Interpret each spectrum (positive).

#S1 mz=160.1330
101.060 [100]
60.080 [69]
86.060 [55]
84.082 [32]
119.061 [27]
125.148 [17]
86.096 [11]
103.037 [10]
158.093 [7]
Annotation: Composition C8H18NO2+; not identified further. (p = 0.99). RT 111 s.

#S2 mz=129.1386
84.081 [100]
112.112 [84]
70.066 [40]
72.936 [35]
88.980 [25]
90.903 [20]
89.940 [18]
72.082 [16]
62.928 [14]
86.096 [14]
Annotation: Composition C7H17N2+; not identified further. Possibly formed in the source. (p = 1.00). RT 48 s.

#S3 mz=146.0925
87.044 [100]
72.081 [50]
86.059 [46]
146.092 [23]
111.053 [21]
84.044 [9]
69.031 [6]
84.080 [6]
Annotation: Likely formula C5H11N3O2 ([M+H]+, ion C5H12N3O2+). Likely class: Carboxylic acids and derivatives. (p = 0.97). RT 85 s.
Chance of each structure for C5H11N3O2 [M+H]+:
4-guanidinobutanoic acid, NC(N)=NCCCC(=O)O: 43%
4-(hydrazinylmethylideneamino)butanoic acid, NN=CNCCCC(=O)O: 9%
something else: 48%

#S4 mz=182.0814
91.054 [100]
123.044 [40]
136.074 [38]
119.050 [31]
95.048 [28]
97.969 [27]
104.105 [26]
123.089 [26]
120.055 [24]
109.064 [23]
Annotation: Composition C9H12NO3+; not identified further. (p = 1.00). RT 107 s.

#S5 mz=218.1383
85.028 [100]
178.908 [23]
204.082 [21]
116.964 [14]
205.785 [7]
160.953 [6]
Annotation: Composition C10H20NO4+; not identified further. (p = 1.00). RT 157 s.

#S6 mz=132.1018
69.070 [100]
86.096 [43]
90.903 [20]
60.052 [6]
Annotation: Likely formula C6H13NO2 ([M+H]+, ion C6H14NO2+). (p = 0.94). RT 115 s.
Chance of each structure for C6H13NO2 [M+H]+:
Isoleucine, CCC(C)C(N)C(=O)O: 26%
Norleucine, CCCCC(N)C(=O)O: 21%
something else: 53%

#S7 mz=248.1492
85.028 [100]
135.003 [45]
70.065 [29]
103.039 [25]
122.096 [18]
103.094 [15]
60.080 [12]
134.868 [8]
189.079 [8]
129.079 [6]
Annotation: acylcarnitine; CAR 4:0;O; C11H21NO5; [M+H]+. The places of the oxygens and of any double bond are not determined. RT 94 s.

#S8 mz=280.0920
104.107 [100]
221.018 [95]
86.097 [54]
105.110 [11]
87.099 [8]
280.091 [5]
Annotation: [M+Na]+ of Glycero-3-phosphocholine (C8H20NO6P); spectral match. C[N+](C)(C)CCOP(=O)([O-])OCC(O)CO Stereochemistry is not determined. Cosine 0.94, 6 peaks. RT 61 s.

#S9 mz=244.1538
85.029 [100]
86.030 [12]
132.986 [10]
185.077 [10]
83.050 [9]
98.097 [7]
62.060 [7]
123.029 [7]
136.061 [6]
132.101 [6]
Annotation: Composition C12H22NO4+; not identified further. (p = 0.99). RT 501 s.

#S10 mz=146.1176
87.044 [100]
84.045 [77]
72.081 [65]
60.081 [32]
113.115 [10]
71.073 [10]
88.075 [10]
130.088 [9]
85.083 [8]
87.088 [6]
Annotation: Composition C7H16NO2+; not identified further. (p = 1.00). RT 75 s.

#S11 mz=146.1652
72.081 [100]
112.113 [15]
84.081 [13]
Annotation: [M+H]+, C7H19N3, NCCCCNCCCN, spermidine [level 2] Isomers are not excluded. RT 48 s.

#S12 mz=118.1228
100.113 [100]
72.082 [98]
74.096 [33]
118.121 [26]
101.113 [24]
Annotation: Best structure, with high confidence: N,N-Diethylethanolamine, CCN(CC)CCO (C6H15NO, [M+H]+). (p = 0.95). RT 77 s.
Chance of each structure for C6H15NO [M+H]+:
N,N-Diethylethanolamine, CCN(CC)CCO: 95%
something else: 5%

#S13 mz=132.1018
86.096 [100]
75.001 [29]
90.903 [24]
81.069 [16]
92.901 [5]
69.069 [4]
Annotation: Likely formula C6H13NO2 ([M+H]+, ion C6H14NO2+). Likely class: Carboxylic acids and derivatives. (p = 0.99). RT 145 s.
Chance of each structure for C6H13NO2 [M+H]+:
Leucine, CC(C)CC(N)C(=O)O: 26%
Norleucine, CCCCC(N)C(=O)O: 9%
Isoleucine, CCC(C)C(N)C(=O)O: 3%
something else: 62%

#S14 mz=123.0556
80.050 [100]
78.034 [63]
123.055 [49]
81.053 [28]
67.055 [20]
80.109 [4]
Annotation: Best structure, with high confidence: Nicotinamide, NC(=O)c1cccnc1 (C6H6N2O, [M+H]+). Likely class: Pyridines and derivatives. (p = 0.93). RT 94 s.
Chance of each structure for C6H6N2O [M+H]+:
Nicotinamide, NC(=O)c1cccnc1: 93%
something else: 7%

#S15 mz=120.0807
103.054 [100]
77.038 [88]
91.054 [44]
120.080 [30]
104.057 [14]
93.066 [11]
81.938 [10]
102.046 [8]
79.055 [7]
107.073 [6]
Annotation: Composition C8H10N+; not identified further. (p = 1.00). RT 211 s.

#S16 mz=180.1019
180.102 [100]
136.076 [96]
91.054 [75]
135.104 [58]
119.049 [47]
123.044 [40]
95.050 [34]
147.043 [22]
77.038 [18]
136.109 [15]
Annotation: Likely formula C10H13NO2 ([M+H]+, ion C10H14NO2+). (p = 0.78). RT 110 s.

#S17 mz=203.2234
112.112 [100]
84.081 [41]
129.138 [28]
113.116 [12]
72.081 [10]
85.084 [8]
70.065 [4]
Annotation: [M+H]+, C10H26N4, NCCCNCCCCNCCCN, Spermine [level 2] A positional isomer or stereoisomer could give the same spectrum. Compound class: Organonitrogen compounds. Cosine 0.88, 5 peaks. RT 47 s.

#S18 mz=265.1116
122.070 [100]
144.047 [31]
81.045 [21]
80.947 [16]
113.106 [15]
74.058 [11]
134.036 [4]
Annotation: Composition C12H17N4OS+; not identified further. Likely class: Diazines. (p = 1.00). RT 75 s.

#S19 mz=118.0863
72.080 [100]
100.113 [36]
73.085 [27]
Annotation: Composition C5H12NO2+; not identified further. Likely class: Carboxylic acids and derivatives. (p = 1.00). RT 86 s.

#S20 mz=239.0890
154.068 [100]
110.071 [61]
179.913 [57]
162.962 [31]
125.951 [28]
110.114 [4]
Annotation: Unassigned. RT 252 s.

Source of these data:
Species: Homo sapiens
Acquired on: 6540 Q-TOF LC/MS
Material: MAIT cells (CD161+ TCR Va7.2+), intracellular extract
Treatment: IL-12/IL-18 cytokines
Time: 16 h
Dataset: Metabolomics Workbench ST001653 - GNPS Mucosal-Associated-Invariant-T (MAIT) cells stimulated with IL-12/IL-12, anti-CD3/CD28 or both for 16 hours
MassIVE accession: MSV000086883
